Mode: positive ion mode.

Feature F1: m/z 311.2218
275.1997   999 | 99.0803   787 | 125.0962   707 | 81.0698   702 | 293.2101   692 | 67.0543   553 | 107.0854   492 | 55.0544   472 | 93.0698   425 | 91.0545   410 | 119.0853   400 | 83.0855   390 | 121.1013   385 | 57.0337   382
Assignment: Ion formula C18H31O4+; adduct and structure open. Retention 301 s.
Peaks:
  m/z 293.2101 C18H29O3+ (loss of H2O)
  m/z 275.1997 C18H27O2+ (loss of 2 H2O)
  m/z 125.0962 C8H13O+
  m/z 121.1013 C9H13+
  m/z 119.0853 C9H11+
  m/z 107.0854 C8H11+
  m/z 99.0803 C6H11O+
  m/z 93.0698 C7H9+
  m/z 91.0545 C7H7+
  m/z 83.0855 C6H11+
  m/z 81.0698 C6H9+
  m/z 67.0543 C5H7+
  m/z 57.0337 C3H5O+
  m/z 55.0544 C4H7+

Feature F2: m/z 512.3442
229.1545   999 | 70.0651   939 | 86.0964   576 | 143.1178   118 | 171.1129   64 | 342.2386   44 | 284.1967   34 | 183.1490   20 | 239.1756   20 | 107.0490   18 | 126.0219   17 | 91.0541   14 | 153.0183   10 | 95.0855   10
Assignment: Likely formula C25H45N5O6 ([M+H]+, ion C25H46N5O6+). Retention 295 s.
Peaks:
  m/z 342.2386 C17H32N3O4+
  m/z 229.1545 C11H21N2O3+
  m/z 171.1129 C8H15N2O2+
  m/z 143.1178 C7H15N2O+
  m/z 86.0964 C5H12N+
  m/z 70.0651 C4H8N+

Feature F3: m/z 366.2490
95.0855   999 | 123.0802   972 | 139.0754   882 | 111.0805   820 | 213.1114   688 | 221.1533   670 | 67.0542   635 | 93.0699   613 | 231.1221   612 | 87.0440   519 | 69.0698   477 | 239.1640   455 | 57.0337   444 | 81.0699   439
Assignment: Likely formula C17H32O7 ([M+NH4]+, ion C17H36NO7+). Retention 285 s.
Peaks:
  m/z 239.1640 C14H23O3+
  m/z 221.1533 C14H21O2+
  m/z 139.0754 C8H11O2+
  m/z 123.0802 C8H11O+
  m/z 111.0805 C7H11O+
  m/z 95.0855 C7H11+
  m/z 93.0699 C7H9+
  m/z 87.0440 C4H7O2+
  m/z 81.0699 C6H9+
  m/z 69.0698 C5H9+
  m/z 67.0542 C5H7+
  m/z 57.0337 C3H5O+

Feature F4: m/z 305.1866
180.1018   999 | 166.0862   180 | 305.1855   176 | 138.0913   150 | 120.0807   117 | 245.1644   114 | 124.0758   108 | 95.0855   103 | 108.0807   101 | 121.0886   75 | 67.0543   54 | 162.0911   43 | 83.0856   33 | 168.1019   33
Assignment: Ion formula C17H25N2O3+; adduct and structure open. Retention 284 s.
Peaks:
  m/z 305.1855 C17H25N2O3+ precursor
  m/z 245.1644 C15H21N2O+ (loss of C2H4O2)
  m/z 180.1018 C10H14NO2+
  m/z 166.0862 C9H12NO2+
  m/z 162.0911 C10H12NO+
  m/z 138.0913 C8H12NO+
  m/z 124.0758 C7H10NO+
  m/z 120.0807 C8H10N+
  m/z 108.0807 C7H10N+
  m/z 95.0855 C7H11+
  m/z 67.0543 C5H7+

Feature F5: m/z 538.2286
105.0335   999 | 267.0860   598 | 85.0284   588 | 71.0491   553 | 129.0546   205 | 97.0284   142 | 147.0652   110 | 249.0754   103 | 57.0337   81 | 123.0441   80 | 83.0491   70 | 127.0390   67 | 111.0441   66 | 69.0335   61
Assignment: Likely formula C26H32O11 ([M+NH4]+, ion C26H36NO11+). Retention 301 s.
Peaks:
  m/z 267.0860 C13H15O6+
  m/z 249.0754 C13H13O5+
  m/z 147.0652 C6H11O4+
  m/z 129.0546 C6H9O3+
  m/z 127.0390 C6H7O3+
  m/z 123.0441 C7H7O2+
  m/z 111.0441 C6H7O2+
  m/z 105.0335 C7H5O+
  m/z 97.0284 C5H5O2+
  m/z 85.0284 C4H5O2+
  m/z 83.0491 C5H7O+
  m/z 71.0491 C4H7O+
  m/z 69.0335 C4H5O+
  m/z 57.0337 C3H5O+

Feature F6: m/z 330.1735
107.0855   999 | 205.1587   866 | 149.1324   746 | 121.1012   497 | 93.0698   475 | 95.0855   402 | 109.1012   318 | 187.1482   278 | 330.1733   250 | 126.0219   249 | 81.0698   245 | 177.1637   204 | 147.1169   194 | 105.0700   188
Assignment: C16H28NO4S+ fits the precursor and fragments; [M+H]+ of C16H27NO4S. Structure not assigned. Retention 300 s.
Peaks:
  m/z 330.1733 C16H28NO4S+ precursor
  m/z 205.1587 C14H21O+
  m/z 187.1482 C14H19+
  m/z 177.1637 C13H21+
  m/z 149.1324 C11H17+
  m/z 147.1169 C11H15+
  m/z 126.0219 C2H8NO3S+
  m/z 121.1012 C9H13+
  m/z 109.1012 C8H13+
  m/z 107.0855 C8H11+
  m/z 105.0700 C8H9+
  m/z 95.0855 C7H11+
  m/z 93.0698 C7H9+
  m/z 81.0698 C6H9+

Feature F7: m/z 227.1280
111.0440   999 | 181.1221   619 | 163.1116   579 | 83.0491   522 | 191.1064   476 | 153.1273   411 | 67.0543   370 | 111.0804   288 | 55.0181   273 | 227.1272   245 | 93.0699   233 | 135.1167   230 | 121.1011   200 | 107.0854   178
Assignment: Ion formula C12H19O4+; adduct and structure open. Possibly formed in the source. Retention 293 s.
Peaks:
  m/z 227.1272 C12H19O4+ precursor
  m/z 191.1064 C12H15O2+ (loss of 2 H2O)
  m/z 181.1221 C11H17O2+ (loss of CH2O2)
  m/z 163.1116 C11H15O+ (loss of CH2O2 + H2O)
  m/z 153.1273 C10H17O+ (loss of C2H2O3)
  m/z 135.1167 C10H15+ (loss of C2H4O4)
  m/z 121.1011 C9H13+
  m/z 111.0804 C7H11O+
  m/z 111.0440 C6H7O2+
  m/z 107.0854 C8H11+
  m/z 93.0699 C7H9+
  m/z 83.0491 C5H7O+
  m/z 67.0543 C5H7+
  m/z 55.0181 C3H3O+

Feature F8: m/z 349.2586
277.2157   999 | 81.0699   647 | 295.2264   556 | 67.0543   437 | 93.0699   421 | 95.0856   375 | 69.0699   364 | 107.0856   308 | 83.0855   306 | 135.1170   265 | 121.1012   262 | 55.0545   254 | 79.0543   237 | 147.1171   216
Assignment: Likely formula C18H36O6 ([M+H]+, ion C18H37O6+). Retention 287 s.
Peaks:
  m/z 295.2264 C18H31O3+ (loss of 3 H2O)
  m/z 277.2157 C18H29O2+ (loss of H8O4)
  m/z 147.1171 C11H15+
  m/z 135.1170 C10H15+
  m/z 121.1012 C9H13+
  m/z 107.0856 C8H11+
  m/z 95.0856 C7H11+
  m/z 93.0699 C7H9+
  m/z 83.0855 C6H11+
  m/z 81.0699 C6H9+
  m/z 79.0543 C6H7+
  m/z 69.0699 C5H9+
  m/z 67.0543 C5H7+
  m/z 55.0545 C4H7+
Chance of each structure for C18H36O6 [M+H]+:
  0.19 9,10,12,13-Tetrahydroxyoctadecanoic acid, CCCCCC(O)C(O)CC(O)C(O)CCCCCCCC(=O)O
  0.05 O=C(O)CCCCCCCC(O)CCC(O)C(O)CCCCCO (in silico)
  0.76 not listed

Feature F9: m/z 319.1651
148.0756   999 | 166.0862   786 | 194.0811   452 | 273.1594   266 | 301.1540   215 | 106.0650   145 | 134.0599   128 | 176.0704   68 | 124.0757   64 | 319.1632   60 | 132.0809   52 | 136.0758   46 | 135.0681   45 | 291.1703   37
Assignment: Likely formula C17H22N2O4 ([M+H]+, ion C17H23N2O4+). Retention 295 s.
Peaks:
  m/z 319.1632 C17H23N2O4+ precursor
  m/z 301.1540 C17H21N2O3+ (loss of H2O)
  m/z 273.1594 C16H21N2O2+ (loss of CH2O2)
  m/z 194.0811 C10H12NO3+
  m/z 176.0704 C10H10NO2+
  m/z 166.0862 C9H12NO2+
  m/z 148.0756 C9H10NO+
  m/z 136.0758 C8H10NO+
  m/z 134.0599 C8H8NO+
  m/z 132.0809 C9H10N+
  m/z 124.0757 C7H10NO+
  m/z 106.0650 C7H8N+

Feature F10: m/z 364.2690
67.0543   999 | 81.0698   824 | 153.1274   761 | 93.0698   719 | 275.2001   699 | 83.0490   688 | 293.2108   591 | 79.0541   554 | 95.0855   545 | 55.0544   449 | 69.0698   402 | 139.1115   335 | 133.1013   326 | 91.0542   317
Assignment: Likely formula C18H34O6 ([M+NH4]+, ion C18H38NO6+). Retention 307 s.
Peaks:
  m/z 293.2108 C18H29O3+ (loss of H9NO3)
  m/z 275.2001 C18H27O2+ (loss of H11NO4)
  m/z 153.1274 C10H17O+
  m/z 139.1115 C9H15O+
  m/z 133.1013 C10H13+
  m/z 95.0855 C7H11+
  m/z 93.0698 C7H9+
  m/z 91.0542 C7H7+
  m/z 83.0490 C5H7O+
  m/z 81.0698 C6H9+
  m/z 79.0541 C6H7+
  m/z 69.0698 C5H9+
  m/z 67.0543 C5H7+
  m/z 55.0544 C4H7+

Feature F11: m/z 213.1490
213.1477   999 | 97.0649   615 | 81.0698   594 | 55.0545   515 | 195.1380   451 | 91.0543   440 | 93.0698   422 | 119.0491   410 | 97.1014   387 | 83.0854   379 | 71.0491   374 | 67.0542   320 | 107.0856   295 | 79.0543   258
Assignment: Level 4: C12H21O3+. Retention 288 s.
Peaks:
  m/z 213.1477 C12H21O3+ precursor
  m/z 195.1380 C12H19O2+ (loss of H2O)
  m/z 107.0856 C8H11+
  m/z 97.1014 C7H13+
  m/z 97.0649 C6H9O+
  m/z 93.0698 C7H9+
  m/z 91.0543 C7H7+
  m/z 83.0854 C6H11+
  m/z 81.0698 C6H9+
  m/z 79.0543 C6H7+
  m/z 71.0491 C4H7O+
  m/z 67.0542 C5H7+
  m/z 55.0545 C4H7+

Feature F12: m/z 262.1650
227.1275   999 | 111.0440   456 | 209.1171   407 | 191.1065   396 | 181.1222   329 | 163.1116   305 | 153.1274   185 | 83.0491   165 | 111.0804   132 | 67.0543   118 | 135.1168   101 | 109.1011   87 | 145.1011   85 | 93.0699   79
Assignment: Likely formula C12H20O5 ([M+NH4]+, ion C12H24NO5+). Retention 292 s.
Peaks:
  m/z 227.1275 C12H19O4+ (loss of H2O + NH3)
  m/z 209.1171 C12H17O3+ (loss of 2 H2O + NH3)
  m/z 191.1065 C12H15O2+ (loss of H9NO3)
  m/z 181.1222 C11H17O2+ (loss of CH7NO3)
  m/z 163.1116 C11H15O+ (loss of CH9NO4)
  m/z 153.1274 C10H17O+
  m/z 145.1011 C11H13+
  m/z 135.1168 C10H15+
  m/z 111.0804 C7H11O+
  m/z 111.0440 C6H7O2+
  m/z 109.1011 C8H13+
  m/z 93.0699 C7H9+
  m/z 83.0491 C5H7O+
  m/z 67.0543 C5H7+
Chance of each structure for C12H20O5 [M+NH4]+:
  0.30 4-Oxododecanedioic acid, O=C(O)CCCCCCCC(=O)CCC(=O)O
  0.04 6-Oxododecanedioic acid, O=C(O)CCCCCC(=O)CCCCC(=O)O
  0.66 not listed

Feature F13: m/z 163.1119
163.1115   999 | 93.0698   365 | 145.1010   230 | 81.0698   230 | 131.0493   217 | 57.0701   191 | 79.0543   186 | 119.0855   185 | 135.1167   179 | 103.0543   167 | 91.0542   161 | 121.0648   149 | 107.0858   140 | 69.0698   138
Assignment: Ion formula C11H15O+; adduct and structure open. May be an in-source fragment of F7. Retention 291 s.
Peaks:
  m/z 163.1115 C11H15O+ precursor
  m/z 145.1010 C11H13+ (loss of H2O)
  m/z 135.1167 C10H15+ (loss of CO)
  m/z 121.0648 C8H9O+ (loss of C3H6)
  m/z 119.0855 C9H11+ (loss of C2H4O)
  m/z 107.0858 C8H11+ (loss of C3H4O)
  m/z 103.0543 C8H7+ (loss of C3H8O)
  m/z 93.0698 C7H9+ (loss of C4H6O)
  m/z 91.0542 C7H7+ (loss of C4H8O)
  m/z 81.0698 C6H9+ (loss of C5H6O)
  m/z 79.0543 C6H7+ (loss of C5H8O)
  m/z 69.0698 C5H9+ (loss of C6H6O)
  m/z 57.0701 C4H9+

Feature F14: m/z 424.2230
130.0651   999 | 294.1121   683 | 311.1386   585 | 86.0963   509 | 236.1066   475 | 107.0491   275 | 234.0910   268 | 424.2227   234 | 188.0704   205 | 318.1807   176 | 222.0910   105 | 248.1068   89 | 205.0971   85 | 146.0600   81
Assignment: Likely formula C24H29N3O4 ([M+H]+, ion C24H30N3O4+). Retention 297 s.
Peaks:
  m/z 424.2227 C24H30N3O4+ precursor
  m/z 318.1807 C17H24N3O3+
  m/z 311.1386 C18H19N2O3+
  m/z 294.1121 C18H16NO3+
  m/z 248.1068 C17H14NO+
  m/z 236.1066 C16H14NO+
  m/z 234.0910 C16H12NO+
  m/z 222.0910 C15H12NO+
  m/z 205.0971 C11H13N2O2+
  m/z 188.0704 C11H10NO2+
  m/z 146.0600 C9H8NO+
  m/z 130.0651 C9H8N+
  m/z 107.0491 C7H7O+
  m/z 86.0963 C5H12N+

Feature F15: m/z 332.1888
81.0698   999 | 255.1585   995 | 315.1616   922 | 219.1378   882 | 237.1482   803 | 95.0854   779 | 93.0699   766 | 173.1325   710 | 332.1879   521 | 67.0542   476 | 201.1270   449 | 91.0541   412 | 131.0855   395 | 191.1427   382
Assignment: Ion formula C16H30NO4S+; adduct and structure open. Retention 294 s.
Peaks:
  m/z 332.1879 C16H30NO4S+ precursor
  m/z 315.1616 C16H27O4S+ (loss of NH3)
  m/z 255.1585 C14H23O4+ (loss of C2H7NS)
  m/z 237.1482 C14H21O3+ (loss of C2H9NOS)
  m/z 219.1378 C14H19O2+
  m/z 201.1270 C14H17O+
  m/z 191.1427 C13H19O+
  m/z 173.1325 C13H17+
  m/z 131.0855 C10H11+
  m/z 95.0854 C7H11+
  m/z 93.0699 C7H9+
  m/z 91.0541 C7H7+
  m/z 81.0698 C6H9+
  m/z 67.0542 C5H7+

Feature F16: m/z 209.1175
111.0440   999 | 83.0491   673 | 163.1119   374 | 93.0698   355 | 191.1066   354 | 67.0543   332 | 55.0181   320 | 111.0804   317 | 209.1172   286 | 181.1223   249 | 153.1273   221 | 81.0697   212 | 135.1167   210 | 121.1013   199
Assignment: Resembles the [M+H-H2O]+ spectrum of 3-(2-methylpropyl)-3a,4,5,6-tetrahydro-2-benzofuran-1(3h)-one (CC(C)CC1OC(=O)C2=CCCCC21, m/z 177.1274); the precursor differs by +O2. Ion formula C12H17O3+. The formula is firmer than the structure. Co-elutes with F12, which gives this ion as a fragment: possibly formed in the source. Retention 293 s.
Peaks:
  m/z 209.1172 C12H17O3+ precursor
  m/z 191.1066 C12H15O2+ (loss of H2O)
  m/z 181.1223 C11H17O2+ (loss of CO)
  m/z 135.1167 C10H15+ (loss of C2H2O3)
  m/z 121.1013 C9H13+ (loss of C3H4O3)
  m/z 111.0804 C7H11O+ (loss of C5H6O2)
  m/z 111.0440 C6H7O2+ (loss of C6H10O)
  m/z 93.0698 C7H9+
  m/z 83.0491 C5H7O+
  m/z 81.0697 C6H9+
  m/z 67.0543 C5H7+
  m/z 55.0181 C3H3O+

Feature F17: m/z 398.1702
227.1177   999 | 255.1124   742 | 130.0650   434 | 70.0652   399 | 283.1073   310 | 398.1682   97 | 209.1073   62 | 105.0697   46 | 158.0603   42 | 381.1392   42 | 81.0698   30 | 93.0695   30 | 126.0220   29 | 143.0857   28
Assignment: Likely formula C21H23N3O5 ([M+H]+, ion C21H24N3O5+). Retention 291 s.
Peaks:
  m/z 398.1682 C21H24N3O5+ precursor
  m/z 283.1073 C16H15N2O3+
  m/z 255.1124 C15H15N2O2+
  m/z 227.1177 C14H15N2O+
  m/z 209.1073 C14H13N2+
  m/z 158.0603 C10H8NO+
  m/z 130.0650 C9H8N+
  m/z 105.0697 C8H9+
  m/z 70.0652 C4H8N+

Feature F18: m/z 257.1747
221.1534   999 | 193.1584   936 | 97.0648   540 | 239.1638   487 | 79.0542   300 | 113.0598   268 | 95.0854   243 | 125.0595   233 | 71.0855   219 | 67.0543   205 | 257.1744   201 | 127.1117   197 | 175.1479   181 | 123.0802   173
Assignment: Ion formula C14H25O4+; adduct and structure open. Retention 311 s.
Peaks:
  m/z 257.1744 C14H25O4+ precursor
  m/z 239.1638 C14H23O3+ (loss of H2O)
  m/z 221.1534 C14H21O2+ (loss of 2 H2O)
  m/z 193.1584 C13H21O+ (loss of CH2O2 + H2O)
  m/z 175.1479 C13H19+ (loss of CH6O4)
  m/z 127.1117 C8H15O+
  m/z 125.0595 C7H9O2+
  m/z 123.0802 C8H11O+
  m/z 113.0598 C6H9O2+
  m/z 97.0648 C6H9O+
  m/z 95.0854 C7H11+
  m/z 79.0542 C6H7+
  m/z 71.0855 C5H11+
  m/z 67.0543 C5H7+

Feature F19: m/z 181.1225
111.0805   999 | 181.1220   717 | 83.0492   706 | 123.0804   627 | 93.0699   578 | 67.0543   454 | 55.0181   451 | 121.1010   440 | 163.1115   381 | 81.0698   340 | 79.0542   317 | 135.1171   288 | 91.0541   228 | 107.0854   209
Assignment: Ion formula C11H17O2+; adduct and structure open. Retention 290 s.
Peaks:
  m/z 181.1220 C11H17O2+ precursor
  m/z 163.1115 C11H15O+ (loss of H2O)
  m/z 135.1171 C10H15+ (loss of CH2O2)
  m/z 123.0804 C8H11O+ (loss of C3H6O)
  m/z 121.1010 C9H13+ (loss of C2H4O2)
  m/z 111.0805 C7H11O+ (loss of C4H6O)
  m/z 107.0854 C8H11+ (loss of C3H6O2)
  m/z 93.0699 C7H9+ (loss of C4H8O2)
  m/z 91.0541 C7H7+ (loss of C4H10O2)
  m/z 83.0492 C5H7O+ (loss of C6H10O)
  m/z 81.0698 C6H9+
  m/z 79.0542 C6H7+
  m/z 67.0543 C5H7+
  m/z 55.0181 C3H3O+

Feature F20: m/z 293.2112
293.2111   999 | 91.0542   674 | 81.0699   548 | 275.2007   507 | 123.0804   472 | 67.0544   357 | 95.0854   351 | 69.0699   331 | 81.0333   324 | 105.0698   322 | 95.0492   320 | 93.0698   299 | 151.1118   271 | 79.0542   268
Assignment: Formula only (level 4): ion C18H29O3+; adduct uncertain. Retention 295 s.
Peaks:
  m/z 293.2111 C18H29O3+ precursor
  m/z 275.2007 C18H27O2+ (loss of H2O)
  m/z 151.1118 C10H15O+
  m/z 123.0804 C8H11O+
  m/z 105.0698 C8H9+
  m/z 95.0854 C7H11+
  m/z 95.0492 C6H7O+
  m/z 93.0698 C7H9+
  m/z 91.0542 C7H7+
  m/z 81.0699 C6H9+
  m/z 81.0333 C5H5O+
  m/z 79.0542 C6H7+
  m/z 69.0699 C5H9+
  m/z 67.0544 C5H7+

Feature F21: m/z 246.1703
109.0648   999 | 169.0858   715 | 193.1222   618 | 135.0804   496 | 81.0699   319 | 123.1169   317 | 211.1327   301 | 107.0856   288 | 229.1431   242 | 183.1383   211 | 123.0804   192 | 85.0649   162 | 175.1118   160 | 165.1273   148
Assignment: Ion formula C12H24NO4+; adduct and structure open. Retention 286 s.
Peaks:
  m/z 229.1431 C12H21O4+ (loss of NH3)
  m/z 211.1327 C12H19O3+ (loss of H2O + NH3)
  m/z 193.1222 C12H17O2+ (loss of 2 H2O + NH3)
  m/z 183.1383 C11H19O2+ (loss of CH5NO2)
  m/z 175.1118 C12H15O+ (loss of H9NO3)
  m/z 169.0858 C9H13O3+ (loss of C3H11NO)
  m/z 165.1273 C11H17O+ (loss of CH7NO3)
  m/z 135.0804 C9H11O+
  m/z 123.1169 C9H15+
  m/z 123.0804 C8H11O+
  m/z 109.0648 C7H9O+
  m/z 107.0856 C8H11+
  m/z 85.0649 C5H9O+
  m/z 81.0699 C6H9+

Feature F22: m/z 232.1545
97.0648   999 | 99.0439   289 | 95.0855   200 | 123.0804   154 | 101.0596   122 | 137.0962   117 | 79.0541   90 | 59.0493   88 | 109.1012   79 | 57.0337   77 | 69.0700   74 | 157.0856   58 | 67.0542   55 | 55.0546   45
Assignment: Ion formula C11H22NO4+; adduct and structure open. Retention 305 s.
Peaks:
  m/z 157.0856 C8H13O3+ (loss of C3H9NO)
  m/z 137.0962 C9H13O+ (loss of C2H9NO3)
  m/z 123.0804 C8H11O+
  m/z 109.1012 C8H13+
  m/z 101.0596 C5H9O2+
  m/z 99.0439 C5H7O2+
  m/z 97.0648 C6H9O+
  m/z 95.0855 C7H11+
  m/z 79.0541 C6H7+
  m/z 69.0700 C5H9+
  m/z 67.0542 C5H7+
  m/z 59.0493 C3H7O+
  m/z 57.0337 C3H5O+
  m/z 55.0546 C4H7+

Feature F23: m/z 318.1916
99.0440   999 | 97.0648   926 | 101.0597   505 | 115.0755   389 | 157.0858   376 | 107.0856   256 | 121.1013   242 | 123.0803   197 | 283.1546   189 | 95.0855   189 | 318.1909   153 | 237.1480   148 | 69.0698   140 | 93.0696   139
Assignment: Ion formula C15H28NO6+; adduct and structure open. Retention 308 s.
Peaks:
  m/z 318.1909 C15H28NO6+ precursor
  m/z 283.1546 C15H23O5+ (loss of H2O + NH3)
  m/z 237.1480 C14H21O3+ (loss of CH7NO3)
  m/z 157.0858 C8H13O3+
  m/z 123.0803 C8H11O+
  m/z 121.1013 C9H13+
  m/z 115.0755 C6H11O2+
  m/z 107.0856 C8H11+
  m/z 101.0597 C5H9O2+
  m/z 99.0440 C5H7O2+
  m/z 97.0648 C6H9O+
  m/z 95.0855 C7H11+
  m/z 93.0696 C7H9+
  m/z 69.0698 C5H9+

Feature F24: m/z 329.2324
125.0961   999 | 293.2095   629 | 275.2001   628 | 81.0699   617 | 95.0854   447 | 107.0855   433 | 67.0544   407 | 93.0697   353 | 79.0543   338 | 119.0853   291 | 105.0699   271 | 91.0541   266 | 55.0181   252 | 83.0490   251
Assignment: Ion formula C18H33O5+; adduct and structure open. Retention 296 s.
Peaks:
  m/z 275.2001 C18H27O2+ (loss of 3 H2O)
  m/z 125.0961 C8H13O+
  m/z 119.0853 C9H11+
  m/z 107.0855 C8H11+
  m/z 105.0699 C8H9+
  m/z 95.0854 C7H11+
  m/z 93.0697 C7H9+
  m/z 91.0541 C7H7+
  m/z 83.0490 C5H7O+
  m/z 81.0699 C6H9+
  m/z 79.0543 C6H7+
  m/z 67.0544 C5H7+
  m/z 55.0181 C3H3O+

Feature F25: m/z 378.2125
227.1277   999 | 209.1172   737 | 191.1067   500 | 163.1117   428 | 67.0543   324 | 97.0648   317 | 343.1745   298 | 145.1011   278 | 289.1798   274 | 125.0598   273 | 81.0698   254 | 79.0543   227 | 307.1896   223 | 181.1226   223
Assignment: Likely formula C17H28O8 ([M+NH4]+, ion C17H32NO8+). Retention 288 s.
Peaks:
  m/z 343.1745 C17H27O7+ (loss of H2O + NH3)
  m/z 227.1277 C12H19O4+
  m/z 191.1067 C12H15O2+
  m/z 181.1226 C11H17O2+
  m/z 163.1117 C11H15O+
  m/z 145.1011 C11H13+
  m/z 125.0598 C7H9O2+
  m/z 97.0648 C6H9O+
  m/z 81.0698 C6H9+
  m/z 79.0543 C6H7+
  m/z 67.0543 C5H7+

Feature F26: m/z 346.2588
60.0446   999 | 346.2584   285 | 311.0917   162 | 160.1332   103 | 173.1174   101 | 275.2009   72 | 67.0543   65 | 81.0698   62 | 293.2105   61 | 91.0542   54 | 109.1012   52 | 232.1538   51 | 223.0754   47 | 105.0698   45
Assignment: Ion formula C18H36NO5+; adduct and structure open. Retention 298 s.
Peaks:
  m/z 346.2584 C18H36NO5+ precursor
  m/z 293.2105 C18H29O3+ (loss of 2 H2O + NH3)
  m/z 275.2009 C18H27O2+ (loss of H9NO3)
  m/z 232.1538 C11H22NO4+
  m/z 173.1174 C9H17O3+
  m/z 160.1332 C8H18NO2+
  m/z 109.1012 C8H13+
  m/z 105.0698 C8H9+
  m/z 91.0542 C7H7+
  m/z 81.0698 C6H9+
  m/z 67.0543 C5H7+
  m/z 60.0446 C2H6NO+

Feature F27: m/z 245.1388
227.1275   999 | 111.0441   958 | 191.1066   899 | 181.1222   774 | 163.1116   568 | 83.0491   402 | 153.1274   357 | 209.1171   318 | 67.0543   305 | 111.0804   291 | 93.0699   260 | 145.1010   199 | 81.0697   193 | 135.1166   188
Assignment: Likely formula C12H20O5 ([M+H]+, ion C12H21O5+). Retention 289 s.
Peaks:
  m/z 227.1275 C12H19O4+ (loss of H2O)
  m/z 209.1171 C12H17O3+ (loss of 2 H2O)
  m/z 191.1066 C12H15O2+ (loss of 3 H2O)
  m/z 181.1222 C11H17O2+ (loss of CH2O2 + H2O)
  m/z 163.1116 C11H15O+ (loss of CH6O4)
  m/z 153.1274 C10H17O+ (loss of C2H4O4)
  m/z 145.1010 C11H13+
  m/z 135.1166 C10H15+
  m/z 111.0804 C7H11O+
  m/z 111.0441 C6H7O2+
  m/z 93.0699 C7H9+
  m/z 83.0491 C5H7O+
  m/z 81.0697 C6H9+
  m/z 67.0543 C5H7+
Chance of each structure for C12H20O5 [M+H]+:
  0.18 4-Oxododecanedioic acid, O=C(O)CCCCCCCC(=O)CCC(=O)O
  0.82 not listed

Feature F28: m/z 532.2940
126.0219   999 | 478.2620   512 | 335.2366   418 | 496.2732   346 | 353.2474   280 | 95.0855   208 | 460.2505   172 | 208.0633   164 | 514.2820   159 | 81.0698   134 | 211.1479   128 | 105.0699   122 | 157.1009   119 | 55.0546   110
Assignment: Ion formula C26H46NO8S+; adduct and structure open. Class: Steroids and steroid derivatives. Retention 284 s.
Peaks:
  m/z 514.2820 C26H44NO7S+ (loss of H2O)
  m/z 496.2732 C26H42NO6S+ (loss of 2 H2O)
  m/z 478.2620 C26H40NO5S+ (loss of 3 H2O)
  m/z 460.2505 C26H38NO4S+ (loss of H8O4)
  m/z 353.2474 C24H33O2+
  m/z 335.2366 C24H31O+
  m/z 211.1479 C16H19+
  m/z 208.0633 C7H14NO4S+
  m/z 157.1009 C12H13+
  m/z 126.0219 C2H8NO3S+
  m/z 105.0699 C8H9+
  m/z 95.0855 C7H11+
  m/z 81.0698 C6H9+
  m/z 55.0546 C4H7+

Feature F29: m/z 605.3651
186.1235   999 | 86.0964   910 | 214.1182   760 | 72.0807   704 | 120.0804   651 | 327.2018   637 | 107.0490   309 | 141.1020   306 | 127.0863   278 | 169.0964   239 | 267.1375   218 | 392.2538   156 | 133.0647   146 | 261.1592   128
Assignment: Likely formula C30H48N6O7 ([M+H]+, ion C30H49N6O7+). Retention 295 s.
Peaks:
  m/z 392.2538 C21H34N3O4+
  m/z 327.2018 C15H27N4O4+
  m/z 267.1375 C18H19O2+
  m/z 261.1592 C15H21N2O2+
  m/z 214.1182 C9H16N3O3+
  m/z 186.1235 C8H16N3O2+
  m/z 169.0964 C8H13N2O2+
  m/z 141.1020 C7H13N2O+
  m/z 133.0647 C9H9O+
  m/z 127.0863 C6H11N2O+
  m/z 120.0804 C8H10N+
  m/z 107.0490 C7H7O+
  m/z 86.0964 C5H12N+
  m/z 72.0807 C4H10N+

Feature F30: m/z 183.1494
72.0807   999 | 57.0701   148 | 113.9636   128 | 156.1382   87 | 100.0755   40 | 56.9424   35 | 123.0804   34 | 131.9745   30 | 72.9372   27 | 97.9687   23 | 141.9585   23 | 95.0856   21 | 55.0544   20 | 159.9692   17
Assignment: Likely formula C10H18N2O ([M+H]+, ion C10H19N2O+). Retention 310 s.
Peaks:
  m/z 156.1382 C9H18NO+ (loss of HCN)
  m/z 100.0755 C5H10NO+ (loss of C5H9N)
  m/z 72.0807 C4H10N+
  m/z 57.0701 C4H9+

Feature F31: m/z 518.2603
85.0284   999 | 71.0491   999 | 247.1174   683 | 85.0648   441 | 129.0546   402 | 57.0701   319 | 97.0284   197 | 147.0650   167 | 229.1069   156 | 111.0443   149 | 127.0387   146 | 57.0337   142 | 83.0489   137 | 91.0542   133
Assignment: Likely formula C24H36O11 ([M+NH4]+, ion C24H40NO11+). Retention 303 s.
Peaks:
  m/z 247.1174 C11H19O6+
  m/z 229.1069 C11H17O5+
  m/z 147.0650 C6H11O4+
  m/z 129.0546 C6H9O3+
  m/z 127.0387 C6H7O3+
  m/z 111.0443 C6H7O2+
  m/z 97.0284 C5H5O2+
  m/z 91.0542 C7H7+
  m/z 85.0648 C5H9O+
  m/z 85.0284 C4H5O2+
  m/z 83.0489 C5H7O+
  m/z 71.0491 C4H7O+
  m/z 57.0701 C4H9+
  m/z 57.0337 C3H5O+

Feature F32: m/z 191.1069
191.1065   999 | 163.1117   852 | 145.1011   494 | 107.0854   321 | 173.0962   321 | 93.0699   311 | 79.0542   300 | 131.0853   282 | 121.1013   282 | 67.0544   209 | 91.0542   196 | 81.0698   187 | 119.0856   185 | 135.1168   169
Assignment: Ion formula C12H15O2+; adduct and structure open. Retention 290 s.
Peaks:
  m/z 191.1065 C12H15O2+ precursor
  m/z 173.0962 C12H13O+ (loss of H2O)
  m/z 163.1117 C11H15O+ (loss of CO)
  m/z 145.1011 C11H13+ (loss of CH2O2)
  m/z 135.1168 C10H15+ (loss of C2O2)
  m/z 131.0853 C10H11+ (loss of C2H4O2)
  m/z 121.1013 C9H13+ (loss of C3H2O2)
  m/z 119.0856 C9H11+ (loss of C3H4O2)
  m/z 107.0854 C8H11+ (loss of C4H4O2)
  m/z 93.0699 C7H9+ (loss of C5H6O2)
  m/z 91.0542 C7H7+
  m/z 81.0698 C6H9+
  m/z 79.0542 C6H7+
  m/z 67.0544 C5H7+

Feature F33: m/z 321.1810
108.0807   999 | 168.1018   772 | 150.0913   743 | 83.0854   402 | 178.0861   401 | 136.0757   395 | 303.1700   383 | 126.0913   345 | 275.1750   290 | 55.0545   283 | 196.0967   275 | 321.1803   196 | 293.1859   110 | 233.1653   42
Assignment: Likely formula C17H24N2O4 ([M+H]+, ion C17H25N2O4+). Retention 299 s.
Peaks:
  m/z 321.1803 C17H25N2O4+ precursor
  m/z 303.1700 C17H23N2O3+ (loss of H2O)
  m/z 293.1859 C16H25N2O3+ (loss of CO)
  m/z 275.1750 C16H23N2O2+ (loss of CH2O2)
  m/z 233.1653 C14H21N2O+ (loss of C3H4O3)
  m/z 196.0967 C10H14NO3+
  m/z 178.0861 C10H12NO2+
  m/z 168.1018 C9H14NO2+
  m/z 150.0913 C9H12NO+
  m/z 136.0757 C8H10NO+
  m/z 126.0913 C7H12NO+
  m/z 108.0807 C7H10N+
  m/z 83.0854 C6H11+
  m/z 55.0545 C4H7+

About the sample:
Organism: Mus musculus
Instrument: Q Exactive
Dataset: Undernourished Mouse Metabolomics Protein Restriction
